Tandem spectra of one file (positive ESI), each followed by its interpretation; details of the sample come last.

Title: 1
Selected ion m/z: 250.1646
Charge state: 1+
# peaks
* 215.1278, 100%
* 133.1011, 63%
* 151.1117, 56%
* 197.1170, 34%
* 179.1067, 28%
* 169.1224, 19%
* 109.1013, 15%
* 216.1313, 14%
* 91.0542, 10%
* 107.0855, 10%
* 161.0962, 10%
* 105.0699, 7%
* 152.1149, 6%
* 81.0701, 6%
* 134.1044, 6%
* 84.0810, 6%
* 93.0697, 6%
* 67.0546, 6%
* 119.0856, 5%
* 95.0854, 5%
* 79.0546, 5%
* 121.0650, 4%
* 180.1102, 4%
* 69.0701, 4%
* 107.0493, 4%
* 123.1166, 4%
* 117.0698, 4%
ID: The ion is C11H24NO5+. (p = 1.00). RT 161 s.
Peak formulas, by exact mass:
- 67.0546: C5H7+
- 69.0701: C5H9+
- 79.0546: C6H7+
- 81.0701: C6H9+
- 91.0542: C7H7+
- 93.0697: C7H9+
- 95.0854: C7H11+
- 105.0699: C8H9+
- 107.0493: C7H7O+
- 107.0855: C8H11+
- 109.1013: C8H13+
- 117.0698: C9H9+
- 119.0856: C9H11+
- 121.0650: C8H9O+
- 123.1166: C9H15+
- 151.1117: C10H15O+ (loss of CH9NO4)
- 161.0962: C11H13O+ (loss of H11NO4)
- 169.1224: C10H17O2+ (loss of CH7NO3)
- 179.1067: C11H15O2+ (loss of H9NO3)
- 197.1170: C11H17O3+ (loss of 2 H2O + NH3)
- 215.1278: C11H19O4+ (loss of H2O + NH3)

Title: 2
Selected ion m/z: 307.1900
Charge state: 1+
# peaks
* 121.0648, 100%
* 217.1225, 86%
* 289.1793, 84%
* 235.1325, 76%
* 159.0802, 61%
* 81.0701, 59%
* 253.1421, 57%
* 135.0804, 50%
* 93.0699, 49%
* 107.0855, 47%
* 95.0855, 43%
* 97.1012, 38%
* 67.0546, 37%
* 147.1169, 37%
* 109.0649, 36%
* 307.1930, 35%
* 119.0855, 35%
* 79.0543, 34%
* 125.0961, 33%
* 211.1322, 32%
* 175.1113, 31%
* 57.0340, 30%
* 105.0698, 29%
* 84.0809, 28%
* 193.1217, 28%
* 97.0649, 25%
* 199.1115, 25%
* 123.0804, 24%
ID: Level 4: C18H27O4+. RT 162 s.
Peak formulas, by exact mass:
- 57.0340: C3H5O+
- 67.0546: C5H7+
- 79.0543: C6H7+
- 81.0701: C6H9+
- 93.0699: C7H9+
- 95.0855: C7H11+
- 97.0649: C6H9O+
- 97.1012: C7H13+
- 105.0698: C8H9+
- 107.0855: C8H11+
- 109.0649: C7H9O+
- 119.0855: C9H11+
- 121.0648: C8H9O+
- 123.0804: C8H11O+
- 125.0961: C8H13O+
- 135.0804: C9H11O+
- 147.1169: C11H15+
- 159.0802: C11H11O+
- 175.1113: C12H15O+
- 193.1217: C12H17O2+
- 211.1322: C12H19O3+ (loss of C6H8O)
- 217.1225: C14H17O2+ (loss of C4H10O2)
- 235.1325: C14H19O3+ (loss of C4H8O)
- 253.1421: C14H21O4+ (loss of C4H6)
- 289.1793: C18H25O3+ (loss of H2O)
- 307.1930: C18H27O4+ precursor

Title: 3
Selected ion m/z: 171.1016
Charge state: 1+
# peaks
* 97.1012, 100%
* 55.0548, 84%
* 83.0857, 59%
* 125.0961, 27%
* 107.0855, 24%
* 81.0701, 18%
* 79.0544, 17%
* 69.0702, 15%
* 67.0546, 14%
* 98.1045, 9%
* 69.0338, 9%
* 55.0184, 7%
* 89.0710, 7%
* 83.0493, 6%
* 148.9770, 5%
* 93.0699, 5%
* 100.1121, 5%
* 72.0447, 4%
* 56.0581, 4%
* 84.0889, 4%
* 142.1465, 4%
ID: The ion is C9H15O3+. Likely class: Lactones. (p = 1.00). RT 165 s.
Peak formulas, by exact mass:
- 55.0184: C3H3O+
- 55.0548: C4H7+
- 67.0546: C5H7+
- 69.0338: C4H5O+
- 69.0702: C5H9+
- 79.0544: C6H7+ (loss of C3H8O3)
- 81.0701: C6H9+ (loss of C3H6O3)
- 83.0493: C5H7O+ (loss of C4H8O2)
- 83.0857: C6H11+ (loss of C3H4O3)
- 93.0699: C7H9+ (loss of C2H6O3)
- 97.1012: C7H13+ (loss of C2H2O3)
- 107.0855: C8H11+ (loss of CH2O2 + H2O)
- 125.0961: C8H13O+ (loss of CH2O2)

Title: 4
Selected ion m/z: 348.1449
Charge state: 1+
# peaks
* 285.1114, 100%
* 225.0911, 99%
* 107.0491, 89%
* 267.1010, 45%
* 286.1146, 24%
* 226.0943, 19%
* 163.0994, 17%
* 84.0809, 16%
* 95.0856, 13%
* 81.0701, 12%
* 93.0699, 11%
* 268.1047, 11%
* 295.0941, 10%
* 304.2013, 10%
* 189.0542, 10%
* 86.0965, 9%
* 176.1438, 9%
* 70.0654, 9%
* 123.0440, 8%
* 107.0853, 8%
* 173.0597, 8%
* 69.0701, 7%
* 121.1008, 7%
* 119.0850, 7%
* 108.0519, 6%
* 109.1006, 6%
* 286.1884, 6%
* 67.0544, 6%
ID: Ion C18H22NO6+, likely [M+NH4]+ of C18H18O6; structure open. (p = 0.98). RT 166 s.
Peak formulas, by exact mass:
- 67.0544: C5H7+
- 69.0701: C5H9+
- 81.0701: C6H9+
- 93.0699: C7H9+
- 95.0856: C7H11+
- 107.0491: C7H7O+
- 107.0853: C8H11+
- 109.1006: C8H13+
- 119.0850: C9H11+
- 123.0440: C7H7O2+
- 163.0994: C10H13NO+•
- 173.0597: C11H9O2+
- 176.1438: C12H18N+
- 189.0542: C11H9O3+
- 225.0911: C15H13O2+
- 267.1010: C17H15O3+ (loss of CH7NO3)
- 285.1114: C17H17O4+ (loss of CH5NO2)

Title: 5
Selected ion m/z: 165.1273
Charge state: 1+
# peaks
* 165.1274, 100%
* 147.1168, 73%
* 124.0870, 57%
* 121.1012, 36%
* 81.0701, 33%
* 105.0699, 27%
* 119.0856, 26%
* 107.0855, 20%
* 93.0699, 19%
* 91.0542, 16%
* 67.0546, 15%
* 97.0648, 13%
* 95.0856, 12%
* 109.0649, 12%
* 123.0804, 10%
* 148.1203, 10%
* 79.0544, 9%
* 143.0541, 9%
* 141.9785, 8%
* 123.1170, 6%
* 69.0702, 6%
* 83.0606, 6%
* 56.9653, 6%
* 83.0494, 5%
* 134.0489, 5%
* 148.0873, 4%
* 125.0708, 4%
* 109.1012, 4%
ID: The ion is C11H17O+. May be an in-source fragment. (p = 1.00). RT 170 s.
Peak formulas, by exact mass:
- 67.0546: C5H7+ (loss of C6H10O)
- 69.0702: C5H9+ (loss of C6H8O)
- 79.0544: C6H7+ (loss of C5H10O)
- 81.0701: C6H9+ (loss of C5H8O)
- 83.0494: C5H7O+ (loss of C6H10)
- 91.0542: C7H7+ (loss of C4H10O)
- 93.0699: C7H9+ (loss of C4H8O)
- 95.0856: C7H11+ (loss of C4H6O)
- 97.0648: C6H9O+ (loss of C5H8)
- 105.0699: C8H9+ (loss of C3H8O)
- 107.0855: C8H11+ (loss of C3H6O)
- 109.0649: C7H9O+ (loss of C4H8)
- 109.1012: C8H13+ (loss of C3H4O)
- 119.0856: C9H11+ (loss of C2H6O)
- 123.0804: C8H11O+ (loss of C3H6)
- 123.1170: C9H15+ (loss of C2H2O)
- 147.1168: C11H15+ (loss of H2O)
- 165.1274: C11H17O+ precursor

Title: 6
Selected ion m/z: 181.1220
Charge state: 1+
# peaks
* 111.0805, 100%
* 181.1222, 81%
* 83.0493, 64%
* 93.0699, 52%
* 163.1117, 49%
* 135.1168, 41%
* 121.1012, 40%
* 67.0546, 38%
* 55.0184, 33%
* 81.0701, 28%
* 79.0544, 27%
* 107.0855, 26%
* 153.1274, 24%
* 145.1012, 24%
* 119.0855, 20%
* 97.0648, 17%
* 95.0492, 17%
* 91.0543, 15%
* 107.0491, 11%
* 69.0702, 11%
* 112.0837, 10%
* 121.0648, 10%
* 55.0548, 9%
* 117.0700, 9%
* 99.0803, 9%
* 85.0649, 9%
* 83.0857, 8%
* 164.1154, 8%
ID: The ion is C11H17O2+. (p = 1.00). RT 179 s.
Peak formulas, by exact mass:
- 55.0184: C3H3O+
- 55.0548: C4H7+
- 67.0546: C5H7+
- 69.0702: C5H9+
- 79.0544: C6H7+
- 81.0701: C6H9+
- 83.0493: C5H7O+ (loss of C6H10O)
- 83.0857: C6H11+ (loss of C5H6O2)
- 85.0649: C5H9O+ (loss of C6H8O)
- 91.0543: C7H7+ (loss of C4H10O2)
- 93.0699: C7H9+ (loss of C4H8O2)
- 95.0492: C6H7O+ (loss of C5H10O)
- 97.0648: C6H9O+ (loss of C5H8O)
- 99.0803: C6H11O+ (loss of C5H6O)
- 107.0491: C7H7O+ (loss of C4H10O)
- 107.0855: C8H11+ (loss of C3H6O2)
- 111.0805: C7H11O+ (loss of C4H6O)
- 117.0700: C9H9+ (loss of C2H8O2)
- 119.0855: C9H11+ (loss of C2H6O2)
- 121.0648: C8H9O+ (loss of C3H8O)
- 135.1168: C10H15+ (loss of CH2O2)
- 145.1012: C11H13+ (loss of 2 H2O)
- 153.1274: C10H17O+ (loss of CO)
- 163.1117: C11H15O+ (loss of H2O)
- 181.1222: C11H17O2+ precursor

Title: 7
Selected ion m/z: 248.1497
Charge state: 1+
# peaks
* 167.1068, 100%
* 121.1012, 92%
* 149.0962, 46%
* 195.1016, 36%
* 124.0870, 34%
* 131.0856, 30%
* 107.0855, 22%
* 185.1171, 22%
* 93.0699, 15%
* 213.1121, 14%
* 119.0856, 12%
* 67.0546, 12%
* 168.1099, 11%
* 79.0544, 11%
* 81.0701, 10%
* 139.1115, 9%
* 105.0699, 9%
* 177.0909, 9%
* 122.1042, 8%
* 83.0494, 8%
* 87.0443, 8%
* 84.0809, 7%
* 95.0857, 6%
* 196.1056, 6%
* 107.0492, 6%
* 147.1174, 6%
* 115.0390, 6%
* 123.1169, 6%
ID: The ion is C11H22NO5+. (p = 1.00). RT 180 s.
Peak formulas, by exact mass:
- 67.0546: C5H7+
- 79.0544: C6H7+
- 81.0701: C6H9+
- 83.0494: C5H7O+
- 87.0443: C4H7O2+
- 93.0699: C7H9+
- 95.0857: C7H11+
- 105.0699: C8H9+
- 107.0492: C7H7O+
- 107.0855: C8H11+
- 115.0390: C5H7O3+
- 119.0856: C9H11+
- 123.1169: C9H15+
- 131.0856: C10H11+
- 139.1115: C9H15O+
- 149.0962: C10H13O+ (loss of CH9NO4)
- 167.1068: C10H15O2+ (loss of CH7NO3)
- 177.0909: C11H13O2+ (loss of H9NO3)
- 185.1171: C10H17O3+ (loss of CH5NO2)
- 195.1016: C11H15O3+ (loss of 2 H2O + NH3)
- 213.1121: C11H17O4+ (loss of H2O + NH3)

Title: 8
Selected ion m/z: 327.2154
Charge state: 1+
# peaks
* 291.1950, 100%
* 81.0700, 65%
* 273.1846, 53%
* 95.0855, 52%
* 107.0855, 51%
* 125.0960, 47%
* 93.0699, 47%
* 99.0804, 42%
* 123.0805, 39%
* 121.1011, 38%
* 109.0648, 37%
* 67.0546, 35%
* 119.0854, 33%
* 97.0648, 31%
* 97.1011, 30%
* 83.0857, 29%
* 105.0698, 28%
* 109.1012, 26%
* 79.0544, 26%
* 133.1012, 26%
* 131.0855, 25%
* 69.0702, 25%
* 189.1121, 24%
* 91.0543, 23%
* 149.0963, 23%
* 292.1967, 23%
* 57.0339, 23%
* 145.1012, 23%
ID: Level 4: C18H31O5+. RT 183 s.
Peak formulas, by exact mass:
- 57.0339: C3H5O+
- 67.0546: C5H7+
- 69.0702: C5H9+
- 79.0544: C6H7+
- 81.0700: C6H9+
- 83.0857: C6H11+
- 91.0543: C7H7+
- 93.0699: C7H9+
- 95.0855: C7H11+
- 97.0648: C6H9O+
- 97.1011: C7H13+
- 99.0804: C6H11O+
- 105.0698: C8H9+
- 107.0855: C8H11+
- 109.0648: C7H9O+
- 109.1012: C8H13+
- 119.0854: C9H11+
- 123.0805: C8H11O+
- 125.0960: C8H13O+
- 131.0855: C10H11+
- 145.1012: C11H13+
- 149.0963: C10H13O+
- 189.1121: C9H17O4+
- 273.1846: C18H25O2+ (loss of 3 H2O)
- 291.1950: C18H27O3+ (loss of 2 H2O)

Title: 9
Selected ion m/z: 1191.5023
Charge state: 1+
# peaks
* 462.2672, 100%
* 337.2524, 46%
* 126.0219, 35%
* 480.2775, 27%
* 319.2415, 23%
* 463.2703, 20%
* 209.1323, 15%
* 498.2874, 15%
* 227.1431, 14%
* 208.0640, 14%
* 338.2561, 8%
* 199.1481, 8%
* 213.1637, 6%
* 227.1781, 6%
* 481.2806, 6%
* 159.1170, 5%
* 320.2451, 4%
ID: Unassigned. RT 186 s.

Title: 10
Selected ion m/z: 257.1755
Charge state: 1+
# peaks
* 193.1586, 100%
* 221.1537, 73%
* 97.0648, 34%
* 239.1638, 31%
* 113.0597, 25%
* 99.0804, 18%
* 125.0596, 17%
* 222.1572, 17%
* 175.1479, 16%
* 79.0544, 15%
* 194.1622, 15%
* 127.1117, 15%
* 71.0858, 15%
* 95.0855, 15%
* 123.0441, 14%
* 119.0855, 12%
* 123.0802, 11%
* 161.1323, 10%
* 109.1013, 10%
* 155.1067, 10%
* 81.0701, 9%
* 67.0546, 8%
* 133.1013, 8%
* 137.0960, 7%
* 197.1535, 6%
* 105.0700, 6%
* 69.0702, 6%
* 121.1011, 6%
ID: Ion C14H25O4+, likely [M+H]+ of C14H24O4; structure open. (p = 0.93). RT 190 s.
Peak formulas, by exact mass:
- 67.0546: C5H7+
- 69.0702: C5H9+
- 71.0858: C5H11+
- 79.0544: C6H7+
- 81.0701: C6H9+
- 95.0855: C7H11+
- 97.0648: C6H9O+
- 99.0804: C6H11O+
- 105.0700: C8H9+
- 109.1013: C8H13+
- 113.0597: C6H9O2+
- 119.0855: C9H11+
- 123.0441: C7H7O2+
- 123.0802: C8H11O+
- 125.0596: C7H9O2+
- 127.1117: C8H15O+
- 137.0960: C9H13O+
- 155.1067: C9H15O2+
- 161.1323: C12H17+ (loss of C2H8O4)
- 175.1479: C13H19+ (loss of CH6O4)
- 193.1586: C13H21O+ (loss of CH2O2 + H2O)
- 197.1535: C12H21O2+ (loss of C2H4O2)
- 221.1537: C14H21O2+ (loss of 2 H2O)
- 239.1638: C14H23O3+ (loss of H2O)

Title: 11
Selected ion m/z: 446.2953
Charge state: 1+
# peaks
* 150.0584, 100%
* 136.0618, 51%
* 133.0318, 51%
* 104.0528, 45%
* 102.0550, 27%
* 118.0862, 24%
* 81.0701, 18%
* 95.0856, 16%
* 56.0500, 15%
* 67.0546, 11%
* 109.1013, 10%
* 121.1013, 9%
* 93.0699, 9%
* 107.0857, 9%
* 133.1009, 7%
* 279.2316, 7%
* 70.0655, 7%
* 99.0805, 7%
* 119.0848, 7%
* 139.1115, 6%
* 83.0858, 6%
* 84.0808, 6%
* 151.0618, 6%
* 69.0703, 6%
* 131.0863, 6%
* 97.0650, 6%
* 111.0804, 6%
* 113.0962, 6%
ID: Ion C23H44NO5S+, likely [M+H]+ of C23H43NO5S; structure open. Likely class: Carboxylic acids and derivatives. (p = 0.91). RT 199 s.
Peak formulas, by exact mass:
- 56.0500: C3H6N+
- 67.0546: C5H7+
- 69.0703: C5H9+
- 70.0655: C4H8N+
- 81.0701: C6H9+
- 83.0858: C6H11+
- 84.0808: C5H10N+
- 93.0699: C7H9+
- 95.0856: C7H11+
- 97.0650: C6H9O+
- 99.0805: C6H11O+
- 102.0550: C4H8NO2+
- 104.0528: C4H10NS+
- 107.0857: C8H11+
- 109.1013: C8H13+
- 111.0804: C7H11O+
- 113.0962: C7H13O+
- 118.0862: C5H12NO2+
- 119.0848: C9H11+
- 131.0863: C10H11+
- 133.0318: C5H9O2S+
- 139.1115: C9H15O+
- 150.0584: C5H12NO2S+
- 279.2316: C18H31O2+

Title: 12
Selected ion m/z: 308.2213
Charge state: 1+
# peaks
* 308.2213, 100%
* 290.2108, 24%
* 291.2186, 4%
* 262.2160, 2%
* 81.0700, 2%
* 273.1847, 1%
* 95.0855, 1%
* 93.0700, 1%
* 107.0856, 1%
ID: The ion is C18H30NO3+. (p = 0.99). RT 200 s.
Peak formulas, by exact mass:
- 81.0700: C6H9+
- 93.0700: C7H9+
- 95.0855: C7H11+
- 107.0856: C8H11+
- 262.2160: C17H28NO+ (loss of CH2O2)
- 273.1847: C18H25O2+ (loss of H2O + NH3)
- 290.2108: C18H28NO2+ (loss of H2O)
- 291.2186: C18H29NO2+•
- 308.2213: C18H30NO3+ precursor

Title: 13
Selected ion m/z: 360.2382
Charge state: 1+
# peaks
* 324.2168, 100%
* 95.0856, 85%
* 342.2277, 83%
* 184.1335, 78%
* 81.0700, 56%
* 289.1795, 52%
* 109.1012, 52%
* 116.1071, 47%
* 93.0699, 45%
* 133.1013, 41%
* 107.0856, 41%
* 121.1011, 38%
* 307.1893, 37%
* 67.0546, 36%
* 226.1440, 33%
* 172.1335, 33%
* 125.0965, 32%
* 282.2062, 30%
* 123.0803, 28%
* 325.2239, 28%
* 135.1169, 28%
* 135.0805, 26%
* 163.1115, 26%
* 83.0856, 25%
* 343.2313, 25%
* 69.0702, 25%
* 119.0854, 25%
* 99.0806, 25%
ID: Tentative composition C18H34NO6+. (p = 0.81). RT 208 s.
Peak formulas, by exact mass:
- 67.0546: C5H7+
- 69.0702: C5H9+
- 81.0700: C6H9+
- 83.0856: C6H11+
- 93.0699: C7H9+
- 95.0856: C7H11+
- 99.0806: C6H11O+
- 107.0856: C8H11+
- 109.1012: C8H13+
- 116.1071: C6H14NO+
- 119.0854: C9H11+
- 123.0803: C8H11O+
- 125.0965: C8H13O+
- 135.0805: C9H11O+
- 135.1169: C10H15+
- 163.1115: C11H15O+
- 172.1335: C9H18NO2+
- 184.1335: C10H18NO2+
- 226.1440: C12H20NO3+
- 282.2062: C16H28NO3+ (loss of C2H6O3)
- 289.1795: C18H25O3+ (loss of H9NO3)
- 307.1893: C18H27O4+ (loss of 2 H2O + NH3)
- 324.2168: C18H30NO4+ (loss of 2 H2O)
- 325.2239: C18H31NO4+•
- 342.2277: C18H32NO5+ (loss of H2O)

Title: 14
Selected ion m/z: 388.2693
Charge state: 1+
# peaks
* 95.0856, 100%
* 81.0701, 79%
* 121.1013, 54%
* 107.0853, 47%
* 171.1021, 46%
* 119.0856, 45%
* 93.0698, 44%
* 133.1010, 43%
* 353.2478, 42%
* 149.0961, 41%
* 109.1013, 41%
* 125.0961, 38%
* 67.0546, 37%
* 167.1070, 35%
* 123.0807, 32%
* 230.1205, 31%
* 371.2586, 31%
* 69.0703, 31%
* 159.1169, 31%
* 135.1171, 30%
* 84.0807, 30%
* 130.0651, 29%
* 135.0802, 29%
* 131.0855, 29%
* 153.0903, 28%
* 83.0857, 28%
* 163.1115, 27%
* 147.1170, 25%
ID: The ion is C20H38NO6+. (p = 0.97). RT 209 s.
Peak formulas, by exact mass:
- 67.0546: C5H7+
- 69.0703: C5H9+
- 81.0701: C6H9+
- 83.0857: C6H11+
- 93.0698: C7H9+
- 95.0856: C7H11+
- 107.0853: C8H11+
- 109.1013: C8H13+
- 119.0856: C9H11+
- 123.0807: C8H11O+
- 125.0961: C8H13O+
- 131.0855: C10H11+
- 135.0802: C9H11O+
- 135.1171: C10H15+
- 147.1170: C11H15+
- 149.0961: C10H13O+
- 153.0903: C9H13O2+
- 159.1169: C12H15+
- 163.1115: C11H15O+
- 167.1070: C10H15O2+
- 171.1021: C9H15O3+

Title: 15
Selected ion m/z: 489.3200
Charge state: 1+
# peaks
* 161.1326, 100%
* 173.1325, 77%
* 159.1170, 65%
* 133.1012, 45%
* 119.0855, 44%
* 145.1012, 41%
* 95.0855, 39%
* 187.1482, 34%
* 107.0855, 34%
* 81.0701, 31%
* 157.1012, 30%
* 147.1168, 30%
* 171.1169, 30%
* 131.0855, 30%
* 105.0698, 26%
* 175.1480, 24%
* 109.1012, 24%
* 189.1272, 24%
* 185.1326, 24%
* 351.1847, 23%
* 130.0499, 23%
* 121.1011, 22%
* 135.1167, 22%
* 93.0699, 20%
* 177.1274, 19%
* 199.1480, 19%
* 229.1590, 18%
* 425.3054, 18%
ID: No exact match. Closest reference: Arjungenin, CC1(C)CCC2(C(=O)O)CCC3(C)C(=CCC4C5(C)CC(O)C(O)C(C)(CO)C5CCC43C)C2C1O ([M+H-H2O]+ 487.3418), shifted by +1.9793 (+O -CH2). Ion formula C29H45O6+. The link is tentative. RT 214 s.
Peak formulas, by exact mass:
- 93.0699: C7H9+
- 95.0855: C7H11+
- 105.0698: C8H9+
- 109.1012: C8H13+
- 119.0855: C9H11+
- 131.0855: C10H11+
- 135.1167: C10H15+
- 145.1012: C11H13+
- 147.1168: C11H15+
- 157.1012: C12H13+
- 159.1170: C12H15+
- 161.1326: C12H17+
- 171.1169: C13H15+
- 173.1325: C13H17+
- 175.1480: C13H19+
- 177.1274: C12H17O+
- 185.1326: C14H17+
- 187.1482: C14H19+
- 189.1272: C13H17O+
- 199.1480: C15H19+
- 229.1590: C16H21O+

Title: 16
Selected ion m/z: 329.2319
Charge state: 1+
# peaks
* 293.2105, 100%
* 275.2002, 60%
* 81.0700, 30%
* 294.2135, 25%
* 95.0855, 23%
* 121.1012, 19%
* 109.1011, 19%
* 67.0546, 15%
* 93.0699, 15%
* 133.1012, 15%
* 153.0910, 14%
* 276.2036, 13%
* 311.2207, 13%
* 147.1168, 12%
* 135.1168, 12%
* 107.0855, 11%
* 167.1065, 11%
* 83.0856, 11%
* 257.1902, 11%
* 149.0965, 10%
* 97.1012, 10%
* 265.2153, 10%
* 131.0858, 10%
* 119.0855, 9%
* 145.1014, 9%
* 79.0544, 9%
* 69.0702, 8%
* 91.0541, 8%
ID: The ion is C18H33O5+. Likely class: Fatty Acyls. (p = 1.00). RT 220 s.
Peak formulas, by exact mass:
- 67.0546: C5H7+
- 69.0702: C5H9+
- 79.0544: C6H7+
- 81.0700: C6H9+
- 83.0856: C6H11+
- 91.0541: C7H7+
- 93.0699: C7H9+
- 95.0855: C7H11+
- 97.1012: C7H13+
- 107.0855: C8H11+
- 109.1011: C8H13+
- 119.0855: C9H11+
- 131.0858: C10H11+
- 135.1168: C10H15+
- 145.1014: C11H13+
- 147.1168: C11H15+
- 149.0965: C10H13O+
- 153.0910: C9H13O2+
- 167.1065: C10H15O2+
- 257.1902: C18H25O+ (loss of H8O4)
- 265.2153: C17H29O2+ (loss of CH2O2 + H2O)
- 275.2002: C18H27O2+ (loss of 3 H2O)
- 293.2105: C18H29O3+ (loss of 2 H2O)
- 311.2207: C18H31O4+ (loss of H2O)

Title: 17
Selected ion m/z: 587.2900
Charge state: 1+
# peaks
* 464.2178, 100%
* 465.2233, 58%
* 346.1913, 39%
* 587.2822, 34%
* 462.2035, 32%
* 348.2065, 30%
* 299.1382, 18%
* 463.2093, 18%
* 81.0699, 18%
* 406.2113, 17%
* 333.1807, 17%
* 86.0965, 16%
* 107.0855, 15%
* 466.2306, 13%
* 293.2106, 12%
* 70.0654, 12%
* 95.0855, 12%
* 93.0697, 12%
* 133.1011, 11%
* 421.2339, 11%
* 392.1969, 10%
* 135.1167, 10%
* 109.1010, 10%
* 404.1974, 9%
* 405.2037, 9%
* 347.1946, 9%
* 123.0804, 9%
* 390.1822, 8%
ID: Ion C33H39N4O6+, likely [M+H]+ of C33H38N4O6; structure open. Likely class: Tetrapyrroles and derivatives. (p = 0.93). RT 221 s.
Candidates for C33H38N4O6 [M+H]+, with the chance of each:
- C=CC1=C(C)C(Cc2[nH]c(C=c3[nH]c(=CC4=NC(=O)C(C)C4=CC)c(C)c3CCC(=O)O)c(CCC(=O)O)c2C)NC1=O (46%)
- other (54%)
Peak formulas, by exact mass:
- 70.0654: C4H8N+
- 81.0699: C6H9+
- 86.0965: C5H12N+
- 93.0697: C7H9+
- 95.0855: C7H11+
- 107.0855: C8H11+
- 109.1010: C8H13+
- 123.0804: C8H11O+
- 135.1167: C10H15+
- 293.2106: C18H29O3+
- 299.1382: C17H19N2O3+
- 333.1807: C18H25N2O4+
- 346.1913: C22H24N3O+
- 348.2065: C22H26N3O+
- 390.1822: C23H24N3O3+
- 392.1969: C23H26N3O3+
- 404.1974: C24H26N3O3+
- 406.2113: C24H28N3O3+
- 421.2339: C22H33N2O6+
- 463.2093: C28H31O6+
- 464.2178: C26H30N3O5+
- 465.2233: C26H31N3O5+•
- 587.2822: C33H39N4O6+ precursor

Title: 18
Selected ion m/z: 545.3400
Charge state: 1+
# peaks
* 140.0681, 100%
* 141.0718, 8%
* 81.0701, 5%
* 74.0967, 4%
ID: No annotation. RT 222 s.

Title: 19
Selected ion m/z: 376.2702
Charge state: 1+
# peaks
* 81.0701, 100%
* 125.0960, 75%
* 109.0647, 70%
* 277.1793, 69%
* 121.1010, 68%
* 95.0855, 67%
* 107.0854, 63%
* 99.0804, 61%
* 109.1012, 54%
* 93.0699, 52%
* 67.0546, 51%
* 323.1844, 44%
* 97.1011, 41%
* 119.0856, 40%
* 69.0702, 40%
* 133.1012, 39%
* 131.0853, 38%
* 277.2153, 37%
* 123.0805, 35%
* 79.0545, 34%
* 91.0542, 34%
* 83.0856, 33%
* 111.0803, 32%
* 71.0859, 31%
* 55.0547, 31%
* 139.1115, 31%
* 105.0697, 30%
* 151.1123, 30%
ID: Ion C19H38NO6+, likely [M+NH4]+ of C19H34O6; structure open. (p = 0.95). RT 222 s.
Peak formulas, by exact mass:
- 55.0547: C4H7+
- 67.0546: C5H7+
- 69.0702: C5H9+
- 71.0859: C5H11+
- 79.0545: C6H7+
- 81.0701: C6H9+
- 83.0856: C6H11+
- 91.0542: C7H7+
- 93.0699: C7H9+
- 95.0855: C7H11+
- 97.1011: C7H13+
- 99.0804: C6H11O+
- 105.0697: C8H9+
- 107.0854: C8H11+
- 109.0647: C7H9O+
- 109.1012: C8H13+
- 111.0803: C7H11O+
- 119.0856: C9H11+
- 123.0805: C8H11O+
- 125.0960: C8H13O+
- 131.0853: C10H11+
- 139.1115: C9H15O+
- 151.1123: C10H15O+
- 277.1793: C17H25O3+ (loss of C2H13NO3)
- 277.2153: C18H29O2+ (loss of CH9NO4)

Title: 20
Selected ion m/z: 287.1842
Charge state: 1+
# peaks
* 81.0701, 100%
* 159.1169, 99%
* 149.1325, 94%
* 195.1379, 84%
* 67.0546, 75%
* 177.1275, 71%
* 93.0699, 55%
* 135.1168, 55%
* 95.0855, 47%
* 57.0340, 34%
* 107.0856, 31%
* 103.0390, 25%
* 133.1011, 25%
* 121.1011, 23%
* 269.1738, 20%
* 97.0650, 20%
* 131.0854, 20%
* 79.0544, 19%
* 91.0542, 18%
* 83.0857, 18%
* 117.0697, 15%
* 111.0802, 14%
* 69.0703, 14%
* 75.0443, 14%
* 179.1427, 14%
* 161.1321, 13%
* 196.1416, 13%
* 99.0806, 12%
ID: The ion is C15H27O5+. (p = 0.97). RT 223 s.
Peak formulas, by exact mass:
- 57.0340: C3H5O+
- 67.0546: C5H7+
- 69.0703: C5H9+
- 75.0443: C3H7O2+
- 79.0544: C6H7+
- 81.0701: C6H9+
- 83.0857: C6H11+
- 91.0542: C7H7+
- 93.0699: C7H9+
- 95.0855: C7H11+
- 97.0650: C6H9O+
- 99.0806: C6H11O+
- 103.0390: C4H7O3+
- 107.0856: C8H11+
- 111.0802: C7H11O+
- 117.0697: C9H9+
- 131.0854: C10H11+
- 135.1168: C10H15+
- 149.1325: C11H17+
- 159.1169: C12H15+
- 161.1321: C12H17+
- 177.1275: C12H17O+
- 179.1427: C12H19O+
- 195.1379: C12H19O2+ (loss of C3H8O3)
- 269.1738: C15H25O4+ (loss of H2O)

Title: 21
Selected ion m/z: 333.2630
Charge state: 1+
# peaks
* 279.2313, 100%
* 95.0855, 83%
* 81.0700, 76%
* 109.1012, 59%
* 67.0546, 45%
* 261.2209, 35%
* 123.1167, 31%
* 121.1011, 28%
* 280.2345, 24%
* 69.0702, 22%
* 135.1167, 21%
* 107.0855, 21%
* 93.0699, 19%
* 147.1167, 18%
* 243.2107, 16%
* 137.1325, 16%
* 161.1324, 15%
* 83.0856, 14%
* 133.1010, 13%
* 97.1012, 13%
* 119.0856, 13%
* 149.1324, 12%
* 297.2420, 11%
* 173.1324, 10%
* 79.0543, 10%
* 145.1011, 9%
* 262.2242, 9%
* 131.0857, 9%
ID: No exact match. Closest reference: 13,14-dihydro Prostaglandin F1-alpha, CCCCCC(O)CCC1C(O)CC(O)C1CCCCCCC(=O)O ([M+H]+ 359.2792), shifted by -26.0157 (-C2H2). Likely C18H36O5, observed as [M+H]+. Reads as C2H2 fewer. The formula is firmer than the structure. RT 225 s.
Peak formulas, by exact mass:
- 67.0546: C5H7+
- 69.0702: C5H9+
- 79.0543: C6H7+
- 81.0700: C6H9+
- 83.0856: C6H11+
- 93.0699: C7H9+
- 95.0855: C7H11+
- 97.1012: C7H13+
- 107.0855: C8H11+
- 109.1012: C8H13+
- 119.0856: C9H11+
- 123.1167: C9H15+
- 131.0857: C10H11+
- 135.1167: C10H15+
- 137.1325: C10H17+
- 145.1011: C11H13+
- 147.1167: C11H15+
- 149.1324: C11H17+
- 161.1324: C12H17+
- 173.1324: C13H17+
- 243.2107: C18H27+ (loss of H10O5)
- 261.2209: C18H29O+ (loss of H8O4)
- 279.2313: C18H31O2+ (loss of 3 H2O)
- 297.2420: C18H33O3+ (loss of 2 H2O)

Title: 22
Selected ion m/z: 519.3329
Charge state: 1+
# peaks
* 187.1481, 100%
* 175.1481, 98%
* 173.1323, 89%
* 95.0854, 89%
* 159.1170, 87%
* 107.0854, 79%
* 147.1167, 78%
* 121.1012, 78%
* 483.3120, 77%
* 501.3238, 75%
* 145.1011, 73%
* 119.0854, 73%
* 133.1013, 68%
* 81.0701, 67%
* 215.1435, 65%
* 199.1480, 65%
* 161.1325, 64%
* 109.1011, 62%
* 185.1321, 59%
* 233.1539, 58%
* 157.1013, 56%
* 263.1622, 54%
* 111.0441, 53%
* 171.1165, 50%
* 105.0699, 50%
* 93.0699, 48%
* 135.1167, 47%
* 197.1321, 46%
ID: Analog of 9-acetyl-17-hydroxy-10,14-dimethyl-20-oxahexacyclo[11.9.0.0<2,10>.0<4,9>.0<14, 19>.0<19,21>]docosane (CC(=O)C12CCCCC1CC1C3CC4OC45CC(O)CCC5(C)C3CCC12C); mass difference +132.0423, +C5H8O4. Ion C30H47O7+, neutral C30H46O7. The scaffold is a hypothesis. RT 227 s.
Peak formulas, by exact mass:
- 81.0701: C6H9+
- 93.0699: C7H9+
- 95.0854: C7H11+
- 105.0699: C8H9+
- 107.0854: C8H11+
- 109.1011: C8H13+
- 119.0854: C9H11+
- 135.1167: C10H15+
- 145.1011: C11H13+
- 147.1167: C11H15+
- 157.1013: C12H13+
- 159.1170: C12H15+
- 161.1325: C12H17+
- 171.1165: C13H15+
- 173.1323: C13H17+
- 175.1481: C13H19+
- 185.1321: C14H17+
- 187.1481: C14H19+
- 197.1321: C15H17+
- 199.1480: C15H19+
- 483.3120: C30H43O5+ (loss of 2 H2O)
- 501.3238: C30H45O6+ (loss of H2O)

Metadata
Species: Mus musculus
MS platform: Q Exactive
Study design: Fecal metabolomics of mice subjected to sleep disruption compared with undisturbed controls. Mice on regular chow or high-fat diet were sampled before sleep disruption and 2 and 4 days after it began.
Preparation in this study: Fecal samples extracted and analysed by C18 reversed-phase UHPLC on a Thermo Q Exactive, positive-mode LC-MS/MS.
Latitude and longitude as deposited: 42.06 N, 87.67 W
Material: feces
Treatment: sleep disruption
Strain: C57BL/6N
Time: before sleep disruption
Medium: regular chow diet
Method: C18 RP UHPLC, Q Exactive, positive mode
Study: ONR MouseStudy
